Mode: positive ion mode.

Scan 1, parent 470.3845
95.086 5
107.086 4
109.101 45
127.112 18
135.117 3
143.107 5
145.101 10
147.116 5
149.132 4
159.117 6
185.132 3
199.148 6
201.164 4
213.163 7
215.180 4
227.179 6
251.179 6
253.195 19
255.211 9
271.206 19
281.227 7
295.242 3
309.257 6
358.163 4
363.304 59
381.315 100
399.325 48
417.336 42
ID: C27H52NO5+; most likely C27H48O5 as [M+NH4]+. No structure assigned. Class: Steroids and steroid derivatives. Eluted at 5.9 min.
Possible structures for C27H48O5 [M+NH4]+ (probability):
0.14 5beta-Bufol, CC(CCCC(C)(O)CO)C1CCC2C3C(O)CC4CC(O)CCC4(C)C3CC(O)C12C
0.08 5b-Cholestane-3a,7a,12a,24,25-pentol, CC(CCC(O)C(C)(C)O)C1CCC2C3C(O)CC4CC(O)CCC4(C)C3CC(O)C12C
0.05 5b-Cholestane-3a,7a,12a,23R,25-pentol, CC(CC(O)CC(C)(C)O)C1CCC2C3C(O)CC4CC(O)CCC4(C)C3CC(O)C12C
0.04 5beta-cholestane-3alpha,7alpha,12alpha,24,26-pentol, CC(CO)C(O)CCC(C)C1CCC2C3C(O)CC4CC(O)CCC4(C)C3CC(O)C12C
0.69 not listed
Peaks:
417.336 = C27H45O3+
399.325 = C27H43O2+
381.315 = C27H41O+
255.211 = C19H27+
253.195 = C19H25+
251.179 = C19H23+
227.179 = C17H23+
213.163 = C16H21+
201.164 = C15H21+
199.148 = C15H19+
159.117 = C12H15+
149.132 = C11H17+
147.116 = C11H15+
145.101 = C11H13+
143.107 = C8H15O2+
127.112 = C8H15O+
109.101 = C8H13+
95.086 = C7H11+

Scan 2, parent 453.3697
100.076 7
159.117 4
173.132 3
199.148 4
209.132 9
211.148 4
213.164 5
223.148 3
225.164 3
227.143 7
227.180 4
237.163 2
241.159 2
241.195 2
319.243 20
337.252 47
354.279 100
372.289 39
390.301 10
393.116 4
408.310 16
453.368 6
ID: The ion is C26H49N2O4+. Class: Steroids and steroid derivatives. Eluted at 5.4 min.
Peaks:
453.368 = C26H49N2O4+ (precursor)
408.310 = C24H42NO4+
390.301 = C24H40NO3+
372.289 = C24H38NO2+
354.279 = C24H36NO+
227.180 = C17H23+
227.143 = C16H19O+
213.164 = C16H21+
211.148 = C16H19+
209.132 = C16H17+
159.117 = C12H15+
100.076 = C5H10NO+

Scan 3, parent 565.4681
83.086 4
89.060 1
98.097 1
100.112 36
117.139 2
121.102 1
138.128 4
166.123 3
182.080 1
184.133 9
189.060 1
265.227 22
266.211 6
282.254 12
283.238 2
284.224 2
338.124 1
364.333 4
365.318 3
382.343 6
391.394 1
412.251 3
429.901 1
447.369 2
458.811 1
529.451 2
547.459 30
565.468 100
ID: Best ion formula, uncertain: C32H61N4O4+. Eluted at 5.5 min.
Peaks:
565.468 = C32H61N4O4+ (precursor)
547.459 = C32H59N4O3+
447.369 = C26H47N4O2+
382.343 = C22H44N3O2+
365.318 = C22H41N2O2+
364.333 = C22H42N3O+
283.238 = C16H31N2O2+
282.254 = C16H32N3O+
266.211 = C16H28NO2+
265.227 = C16H29N2O+
184.133 = C10H18NO2+
166.123 = C10H16NO+
138.128 = C9H16N+
117.139 = C6H17N2+
100.112 = C6H14N+
83.086 = C6H11+

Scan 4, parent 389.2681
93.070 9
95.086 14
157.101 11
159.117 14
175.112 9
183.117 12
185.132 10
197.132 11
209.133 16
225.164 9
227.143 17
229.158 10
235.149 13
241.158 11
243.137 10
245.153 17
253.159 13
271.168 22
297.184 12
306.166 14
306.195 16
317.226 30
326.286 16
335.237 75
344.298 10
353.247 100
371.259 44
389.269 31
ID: The ion is C24H37O4+. Class: Steroids and steroid derivatives. Eluted at 5.6 min.
Peaks:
389.269 = C24H37O4+ (precursor)
371.259 = C24H35O3+
353.247 = C24H33O2+
335.237 = C24H31O+
317.226 = C24H29+
245.153 = C16H21O2+
243.137 = C16H19O2+
241.158 = C17H21O+
227.143 = C16H19O+
225.164 = C17H21+
209.133 = C16H17+
197.132 = C15H17+
185.132 = C14H17+
183.117 = C14H15+
175.112 = C12H15O+
159.117 = C12H15+
157.101 = C12H13+
95.086 = C7H11+
93.070 = C7H9+

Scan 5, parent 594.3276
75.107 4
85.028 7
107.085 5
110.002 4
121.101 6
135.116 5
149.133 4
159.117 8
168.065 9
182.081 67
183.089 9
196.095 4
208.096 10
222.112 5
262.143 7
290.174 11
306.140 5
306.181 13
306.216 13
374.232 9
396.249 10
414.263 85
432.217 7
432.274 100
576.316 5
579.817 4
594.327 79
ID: C31H48NO10+; most likely C31H47NO10 as [M+H]+. No structure assigned. Eluted at 5.4 min.
Possible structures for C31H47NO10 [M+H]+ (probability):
0.16 Piericidin C1 10-O-glucoside, COc1nc(CC=C(C)CC=CC(C)=CC(C)C(OC2OC(CO)C(O)C(O)C2O)C2(C)OC2C)c(C)c(O)c1OC
0.09 COc1nc(CC=C(C)CC=CC(C)=CC(C)C(OC2OC(CO)C(O)C(O)C2O)C(C)=CCO)c(C)c(O)c1OC
0.75 not listed
Peaks:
594.327 = C31H48NO10+ (precursor)
576.316 = C31H46NO9+
432.274 = C25H38NO5+
414.263 = C25H36NO4+
374.232 = C22H32NO4+
262.143 = C15H20NO3+
222.112 = C12H16NO3+
208.096 = C11H14NO3+
182.081 = C9H12NO3+
168.065 = C8H10NO3+
159.117 = C12H15+
135.116 = C10H15+
121.101 = C9H13+
107.085 = C8H11+
85.028 = C4H5O2+

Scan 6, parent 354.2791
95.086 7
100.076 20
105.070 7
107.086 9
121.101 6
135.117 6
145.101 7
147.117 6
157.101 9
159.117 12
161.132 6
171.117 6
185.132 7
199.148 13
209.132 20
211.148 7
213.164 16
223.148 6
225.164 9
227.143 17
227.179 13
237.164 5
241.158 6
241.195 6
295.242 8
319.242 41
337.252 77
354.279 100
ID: The ion is C24H36NO+. Class: Steroids and steroid derivatives. Eluted at 5.5 min.
Peaks:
354.279 = C24H36NO+ (precursor)
337.252 = C24H33O+
319.242 = C24H31+
295.242 = C22H31+
241.195 = C18H25+
241.158 = C17H21O+
237.164 = C18H21+
227.179 = C17H23+
227.143 = C16H19O+
225.164 = C17H21+
223.148 = C17H19+
213.164 = C16H21+
211.148 = C16H19+
209.132 = C16H17+
199.148 = C15H19+
185.132 = C14H17+
171.117 = C13H15+
161.132 = C12H17+
159.117 = C12H15+
157.101 = C12H13+
147.117 = C11H15+
145.101 = C11H13+
135.117 = C10H15+
121.101 = C9H13+
107.086 = C8H11+
105.070 = C8H9+
100.076 = C5H10NO+
95.086 = C7H11+

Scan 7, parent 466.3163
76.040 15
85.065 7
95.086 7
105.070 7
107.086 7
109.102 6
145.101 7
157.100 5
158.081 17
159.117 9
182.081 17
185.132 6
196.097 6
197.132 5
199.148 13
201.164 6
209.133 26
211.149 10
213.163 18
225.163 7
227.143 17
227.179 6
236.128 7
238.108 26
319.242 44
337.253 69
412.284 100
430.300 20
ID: [M+H]+ of glycocholic acid (C26H43NO6); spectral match. O=C(CCC(C)C1CCC2C3C(O)CC4CC(O)CCC4(C)C3CC(O)C12C)NCC(=O)O. Class: Steroids and steroid derivatives. Eluted at 5.5 min.
Peaks:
412.284 = C26H38NO3+
337.253 = C24H33O+
319.242 = C24H31+
227.179 = C17H23+
227.143 = C16H19O+
225.163 = C17H21+
213.163 = C16H21+
211.149 = C16H19+
209.133 = C16H17+
201.164 = C15H21+
199.148 = C15H19+
197.132 = C15H17+
185.132 = C14H17+
159.117 = C12H15+
158.081 = C7H12NO3+ (piece *C(C)CCC(=O)NCC(=O)O)
157.100 = C12H13+
145.101 = C11H13+
109.102 = C8H13+
107.086 = C8H11+
105.070 = C8H9+
95.086 = C7H11+
85.065 = C5H9O+
76.040 = C2H6NO2+

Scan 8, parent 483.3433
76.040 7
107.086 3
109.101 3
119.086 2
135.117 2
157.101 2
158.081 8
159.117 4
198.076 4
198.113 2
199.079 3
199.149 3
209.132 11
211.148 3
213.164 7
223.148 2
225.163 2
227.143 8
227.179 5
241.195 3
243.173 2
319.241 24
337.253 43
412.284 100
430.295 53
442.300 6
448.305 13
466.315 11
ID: C26H43NO6, [M+NH4]+: glycocholic acid or an isomer (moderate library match). CC(CCC(=O)NCC(=O)O)C1CCC2C3C(O)CC4CC(O)CCC4(C)C3CC(O)C12C. (Lipids and lipid-like molecules > Steroids and steroid derivatives). Eluted at 5.5 min.
Peaks:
430.295 = C26H40NO4+
412.284 = C26H38NO3+
337.253 = C24H33O+
319.241 = C24H31+
241.195 = C18H25+
227.179 = C17H23+
227.143 = C16H19O+
225.163 = C17H21+
223.148 = C17H19+
213.164 = C16H21+
211.148 = C16H19+
209.132 = C16H17+
199.149 = C15H19+
198.113 = C10H16NO3+
159.117 = C12H15+
158.081 = C7H12NO3+
157.101 = C12H13+
107.086 = C8H11+
76.040 = C2H6NO2+

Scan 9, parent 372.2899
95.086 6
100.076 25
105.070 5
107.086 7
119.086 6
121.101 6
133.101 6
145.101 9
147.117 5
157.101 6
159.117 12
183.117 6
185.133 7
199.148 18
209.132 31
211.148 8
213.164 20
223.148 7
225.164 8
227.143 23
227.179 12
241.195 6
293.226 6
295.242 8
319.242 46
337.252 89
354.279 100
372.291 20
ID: The ion is C24H38NO2+. Class: Steroids and steroid derivatives. Eluted at 5.4 min.
Peaks:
372.291 = C24H38NO2+ (precursor)
354.279 = C24H36NO+
337.252 = C24H33O+
319.242 = C24H31+
295.242 = C22H31+
293.226 = C22H29+
241.195 = C18H25+
227.143 = C16H19O+
225.164 = C17H21+
213.164 = C16H21+
211.148 = C16H19+
199.148 = C15H19+
185.133 = C14H17+
183.117 = C14H15+
159.117 = C12H15+
157.101 = C12H13+
147.117 = C11H15+
145.101 = C11H13+
133.101 = C10H13+
121.101 = C9H13+
119.086 = C9H11+
107.086 = C8H11+
105.070 = C8H9+
100.076 = C5H10NO+
95.086 = C7H11+

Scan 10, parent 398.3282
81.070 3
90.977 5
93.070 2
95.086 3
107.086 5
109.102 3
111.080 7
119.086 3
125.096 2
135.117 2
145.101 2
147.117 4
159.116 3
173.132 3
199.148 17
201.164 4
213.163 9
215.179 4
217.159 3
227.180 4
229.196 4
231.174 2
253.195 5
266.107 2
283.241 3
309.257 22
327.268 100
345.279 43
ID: Level 3: related to the [M+NH4]+ ion of trihydroxycholestanoic acid, CC(CCCC(C)C1CCC2C3C(O)CC4CC(O)CCC4(C)C3CC(O)C12C)C(=O)O, with -C4H6O (-70.0419 Da). 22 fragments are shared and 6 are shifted. Formula C23H40O4, [M+NH4]+. Treat the relationship as a lead only. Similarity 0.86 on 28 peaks. Eluted at 5.7 min.
Peaks:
345.279 = C23H37O2+
327.268 = C23H35O+
309.257 = C23H33+
217.159 = C15H21O+
215.179 = C16H23+
213.163 = C16H21+
201.164 = C15H21+
199.148 = C15H19+
173.132 = C13H17+
147.117 = C11H15+
145.101 = C11H13+
135.117 = C10H15+
119.086 = C9H11+
109.102 = C8H13+
107.086 = C8H11+
95.086 = C7H11+
93.070 = C7H9+
81.070 = C6H9+

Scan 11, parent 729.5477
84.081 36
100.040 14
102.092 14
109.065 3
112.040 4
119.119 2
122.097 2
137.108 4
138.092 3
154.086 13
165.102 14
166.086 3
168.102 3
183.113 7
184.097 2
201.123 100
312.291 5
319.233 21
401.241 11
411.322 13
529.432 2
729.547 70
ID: C37H73N6O8+; most likely C37H72N6O8 as [M+H]+. No structure assigned. Class: Fatty Acyls. Eluted at 5.8 min.
Possible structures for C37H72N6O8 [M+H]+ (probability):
0.07 CC(C)CCCCCCCCCCC(=O)N(O)CCCCCNC(=O)CCC(=O)N(O)CCCCCNC(=O)CCC(=O)N(O)CCCCCN
0.03 CCCCCCCCCCCCCC(=O)N(O)CCCCCNC(=O)CCC(=O)N(O)CCCCCNC(=O)CCC(=O)N(O)CCCCCN
0.90 not listed
Peaks:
729.547 = C37H73N6O8+ (precursor)
411.322 = C23H43N2O4+
401.241 = C18H33N4O6+
319.233 = C14H31N4O4+
312.291 = C19H38NO2+
201.123 = C9H17N2O3+
183.113 = C9H15N2O2+
165.102 = C9H13N2O+
154.086 = C8H12NO2+
137.108 = C8H13N2+
112.040 = C5H6NO2+
102.092 = C5H12NO+
100.040 = C4H6NO2+
84.081 = C5H10N+

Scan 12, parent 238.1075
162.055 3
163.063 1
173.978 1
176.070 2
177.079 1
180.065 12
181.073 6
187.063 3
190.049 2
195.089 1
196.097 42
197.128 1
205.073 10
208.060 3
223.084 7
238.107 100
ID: C12H16NO4+; most likely C12H15NO4 as [M+H]+. No structure assigned. Class: Quinolines and derivatives. Eluted at 5.4 min.
Possible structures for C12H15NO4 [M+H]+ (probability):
0.09 5,6,7-trimethoxy-2,3-dihydro-1H-quinolin-4-one, COc1cc2c(c(OC)c1OC)C(=O)CCN2
0.07 6,7,8-trimethoxy-3,4-dihydro-1H-quinolin-2-one, COc1cc2c(c(OC)c1OC)NC(=O)CC2
0.84 not listed
Peaks:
238.107 = C12H16NO4+ (precursor)
223.084 = C11H13NO4+•
208.060 = C10H10NO4+
205.073 = C11H11NO3+•
196.097 = C10H14NO3+
181.073 = C9H11NO3+•
180.065 = C9H10NO3+
176.070 = C10H10NO2+
162.055 = C9H8NO2+

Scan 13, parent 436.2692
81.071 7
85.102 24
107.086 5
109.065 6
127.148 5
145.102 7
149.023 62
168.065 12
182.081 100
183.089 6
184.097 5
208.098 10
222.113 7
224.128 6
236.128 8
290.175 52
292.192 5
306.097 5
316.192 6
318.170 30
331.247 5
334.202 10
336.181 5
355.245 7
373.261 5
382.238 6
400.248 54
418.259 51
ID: C24H38NO6+; most likely C24H37NO6 as [M+H]+. No structure assigned. Class: Prenol lipids. Eluted at 5.7 min.
Peaks:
418.259 = C24H36NO5+
400.248 = C24H34NO4+
382.238 = C24H32NO3+
336.181 = C18H26NO5+
334.202 = C19H28NO4+
331.247 = C18H35O5+
318.170 = C18H24NO4+
316.192 = C19H26NO3+
292.192 = C17H26NO3+
290.175 = C17H24NO3+
236.128 = C13H18NO3+
224.128 = C12H18NO3+
222.113 = C12H16NO3+
208.098 = C11H14NO3+
184.097 = C9H14NO3+
182.081 = C9H12NO3+
168.065 = C8H10NO3+
149.023 = C8H5O3+
145.102 = C11H13+
127.148 = C9H19+
109.065 = C7H9O+
107.086 = C8H11+
85.102 = C6H13+
81.071 = C6H9+

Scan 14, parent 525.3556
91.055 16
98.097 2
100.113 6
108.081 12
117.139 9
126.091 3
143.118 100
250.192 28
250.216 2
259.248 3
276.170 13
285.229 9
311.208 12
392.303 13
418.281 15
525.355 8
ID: C29H45N6O3+; most likely C29H44N6O3 as [M+H]+. No structure assigned. Class: Benzene and substituted derivatives. Eluted at 5.9 min.
Possible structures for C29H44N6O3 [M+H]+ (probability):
0.19 O=C(NCCCCCCNC(=O)NCc1ccccc1)NCCCCCCNC(=O)NCc1ccccc1 (in silico)
0.81 not listed
Peaks:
525.355 = C29H45N6O3+ (precursor)
418.281 = C22H36N5O3+
392.303 = C21H38N5O2+
311.208 = C15H27N4O3+
285.229 = C14H29N4O2+
276.170 = C15H22N3O2+
250.192 = C14H24N3O+
143.118 = C7H15N2O+
117.139 = C6H17N2+
108.081 = C7H10N+
100.113 = C6H14N+
91.055 = C7H7+

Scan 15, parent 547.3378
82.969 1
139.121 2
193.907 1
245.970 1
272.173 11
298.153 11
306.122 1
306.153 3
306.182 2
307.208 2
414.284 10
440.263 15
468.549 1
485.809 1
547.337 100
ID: C29H44N6NaO3+; most likely C29H44N6O3 as [M+Na]+. No structure assigned. Class: Benzene and substituted derivatives. This ion alone may not settle the call. Eluted at 5.8 min.
Peaks:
547.337 = C29H44N6NaO3+ (precursor)
440.263 = C22H35N5NaO3+
414.284 = C21H37N5NaO2+
306.153 = C12H21N5NaO3+
306.122 = C16H17N3NaO2+
298.153 = C15H21N3NaO2+
272.173 = C14H23N3NaO+
139.121 = C6H16N2Na+

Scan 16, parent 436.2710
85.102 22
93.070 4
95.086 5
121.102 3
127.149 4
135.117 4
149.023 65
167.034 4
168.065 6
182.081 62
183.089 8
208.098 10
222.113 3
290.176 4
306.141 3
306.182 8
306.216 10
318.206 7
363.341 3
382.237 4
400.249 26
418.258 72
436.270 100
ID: C24H38NO6+; most likely C24H37NO6 as [M+H]+. No structure assigned. Class: Prenol lipids. Eluted at 5.3 min.
Peaks:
436.270 = C24H38NO6+ (precursor)
418.258 = C24H36NO5+
400.249 = C24H34NO4+
382.237 = C24H32NO3+
318.206 = C19H28NO3+
306.182 = C18H26O4+•
290.176 = C17H24NO3+
222.113 = C12H16NO3+
208.098 = C11H14NO3+
183.089 = C9H13NO3+•
182.081 = C9H12NO3+
168.065 = C8H10NO3+
167.034 = C8H7O4+
149.023 = C8H5O3+
135.117 = C10H15+
127.149 = C9H19+
121.102 = C9H13+
95.086 = C7H11+
93.070 = C7H9+
85.102 = C6H13+

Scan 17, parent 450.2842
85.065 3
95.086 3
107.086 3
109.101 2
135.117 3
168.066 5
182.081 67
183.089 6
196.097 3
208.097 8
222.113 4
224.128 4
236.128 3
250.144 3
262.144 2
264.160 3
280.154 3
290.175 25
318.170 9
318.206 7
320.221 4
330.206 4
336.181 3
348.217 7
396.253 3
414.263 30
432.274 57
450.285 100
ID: The ion is C25H40NO6+. Class: Prenol lipids. Eluted at 5.7 min.
Peaks:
450.285 = C25H40NO6+ (precursor)
432.274 = C25H38NO5+
414.263 = C25H36NO4+
396.253 = C25H34NO3+
348.217 = C20H30NO4+
336.181 = C18H26NO5+
330.206 = C20H28NO3+
318.206 = C19H28NO3+
318.170 = C18H24NO4+
290.175 = C17H24NO3+
280.154 = C15H22NO4+
264.160 = C15H22NO3+
250.144 = C14H20NO3+
236.128 = C13H18NO3+
224.128 = C12H18NO3+
222.113 = C12H16NO3+
208.097 = C11H14NO3+
196.097 = C10H14NO3+
182.081 = C9H12NO3+
168.066 = C8H10NO3+
135.117 = C10H15+
107.086 = C8H11+
95.086 = C7H11+
85.065 = C5H9O+

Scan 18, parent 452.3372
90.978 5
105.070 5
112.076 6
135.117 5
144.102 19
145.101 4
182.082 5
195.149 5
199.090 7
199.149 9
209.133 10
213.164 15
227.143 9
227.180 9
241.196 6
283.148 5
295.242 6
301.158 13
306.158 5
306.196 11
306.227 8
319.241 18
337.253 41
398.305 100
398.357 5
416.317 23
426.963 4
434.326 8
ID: C26H46NO5+; most likely C26H45NO5 as [M+H]+. No structure assigned. Class: Steroids and steroid derivatives. Eluted at 5.3 min.
Peaks:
434.326 = C26H44NO4+
416.317 = C26H42NO3+
398.305 = C26H40NO2+
337.253 = C24H33O+
319.241 = C24H31+
306.227 = C15H32NO5+
241.196 = C18H25+
227.180 = C17H23+
227.143 = C16H19O+
213.164 = C16H21+
209.133 = C16H17+
199.149 = C15H19+
182.082 = C9H12NO3+
145.101 = C11H13+
144.102 = C7H14NO2+
135.117 = C10H15+
112.076 = C6H10NO+
105.070 = C8H9+

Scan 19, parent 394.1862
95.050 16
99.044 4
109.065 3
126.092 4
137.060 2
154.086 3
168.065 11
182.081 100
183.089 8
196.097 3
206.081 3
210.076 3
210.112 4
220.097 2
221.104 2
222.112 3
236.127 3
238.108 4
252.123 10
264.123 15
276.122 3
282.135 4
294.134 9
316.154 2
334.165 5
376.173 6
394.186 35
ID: Best ion formula, uncertain: C20H28NO7+. Eluted at 5.5 min.
Peaks:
394.186 = C20H28NO7+ (precursor)
334.165 = C18H24NO5+
294.134 = C15H20NO5+
264.123 = C14H18NO4+
252.123 = C13H18NO4+
238.108 = C12H16NO4+
182.081 = C9H12NO3+
168.065 = C8H10NO3+
126.092 = C7H12NO+
95.050 = C6H7O+

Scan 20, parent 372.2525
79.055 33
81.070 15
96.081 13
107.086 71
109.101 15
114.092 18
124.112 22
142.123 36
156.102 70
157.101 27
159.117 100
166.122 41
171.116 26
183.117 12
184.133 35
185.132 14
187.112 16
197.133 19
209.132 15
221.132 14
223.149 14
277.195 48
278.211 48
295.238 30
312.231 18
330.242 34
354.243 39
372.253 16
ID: C23H34NO3+; most likely C23H33NO3 as [M+H]+. No structure assigned. Eluted at 5.7 min.
Peaks:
372.253 = C23H34NO3+ (precursor)
354.243 = C23H32NO2+
330.242 = C21H32NO2+
278.211 = C17H28NO2+
277.195 = C21H25+
223.149 = C17H19+
209.132 = C16H17+
197.133 = C15H17+
187.112 = C13H15O+
185.132 = C14H17+
184.133 = C10H18NO2+
183.117 = C14H15+
171.116 = C13H15+
166.122 = C10H16NO+
159.117 = C12H15+
157.101 = C12H13+
156.102 = C8H14NO2+
142.123 = C8H16NO+
124.112 = C8H14N+
114.092 = C6H12NO+
109.101 = C8H13+
107.086 = C8H11+
96.081 = C6H10N+
81.070 = C6H9+
79.055 = C6H7+

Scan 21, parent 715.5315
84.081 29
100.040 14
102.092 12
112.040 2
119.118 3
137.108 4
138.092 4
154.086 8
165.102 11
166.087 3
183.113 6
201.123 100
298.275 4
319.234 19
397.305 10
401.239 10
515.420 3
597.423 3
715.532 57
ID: C36H71N6O8+; most likely C36H70N6O8 as [M+H]+. No structure assigned. Class: Fatty Acyls. Eluted at 5.6 min.
Possible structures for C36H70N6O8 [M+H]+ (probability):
0.24 CC(C)CCCCCCCCCC(=O)N(O)CCCCCNC(=O)CCC(=O)N(O)CCCCCNC(=O)CCC(=O)N(O)CCCCCN
0.14 CCCCCCCCCCCCC(=O)N(O)CCCCCNC(=O)CCC(=O)N(O)CCCCCNC(=O)CCC(=O)N(O)CCCCCN
0.62 not listed
Peaks:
715.532 = C36H71N6O8+ (precursor)
401.239 = C18H33N4O6+
319.234 = C14H31N4O4+
298.275 = C18H36NO2+
201.123 = C9H17N2O3+
183.113 = C9H15N2O2+
165.102 = C9H13N2O+
154.086 = C8H12NO2+
102.092 = C5H12NO+
100.040 = C4H6NO2+
84.081 = C5H10N+

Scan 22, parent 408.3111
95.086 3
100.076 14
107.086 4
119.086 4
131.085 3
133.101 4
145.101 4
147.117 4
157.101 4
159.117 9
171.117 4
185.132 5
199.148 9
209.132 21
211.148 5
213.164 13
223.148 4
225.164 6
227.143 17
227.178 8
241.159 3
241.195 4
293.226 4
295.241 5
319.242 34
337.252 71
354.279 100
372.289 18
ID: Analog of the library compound (CC(CCC(=O)OCCN)C1CCC2C3C(O)CC4CC(O)CCC4(C)C3CC(O)C12C); mass difference -44.0262, -C2H4O. (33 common, 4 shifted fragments) So [M+H]+ of C24H41NO4. Treat the relationship as a lead only. Eluted at 5.5 min.
Peaks:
372.289 = C24H38NO2+
354.279 = C24H36NO+
337.252 = C24H33O+
319.242 = C24H31+
295.241 = C22H31+
293.226 = C22H29+
223.148 = C17H19+
213.164 = C16H21+
211.148 = C16H19+
209.132 = C16H17+
199.148 = C15H19+
185.132 = C14H17+
171.117 = C13H15+
159.117 = C12H15+
157.101 = C12H13+
147.117 = C11H15+
133.101 = C10H13+
131.085 = C10H11+
119.086 = C9H11+
107.086 = C8H11+
100.076 = C5H10NO+
95.086 = C7H11+

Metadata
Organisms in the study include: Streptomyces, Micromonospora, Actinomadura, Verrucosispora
Acquired on: Q Exactive
Preparation in this study: Strains grown 7 days in medium A1 at 30 C, broth extracted with EtOAc, dissolved in MeOH at 2 mg/mL; Vanquish UHPLC, Kinetex C18 column, Q Exactive positive mode DDA.
Sample metadata: medium: medium A1; strain: PTE-061; time: 7 days; extract: ethyl acetate; method: Q Exactive, C18, positive mode; material: bacterial culture crude extract
Dataset: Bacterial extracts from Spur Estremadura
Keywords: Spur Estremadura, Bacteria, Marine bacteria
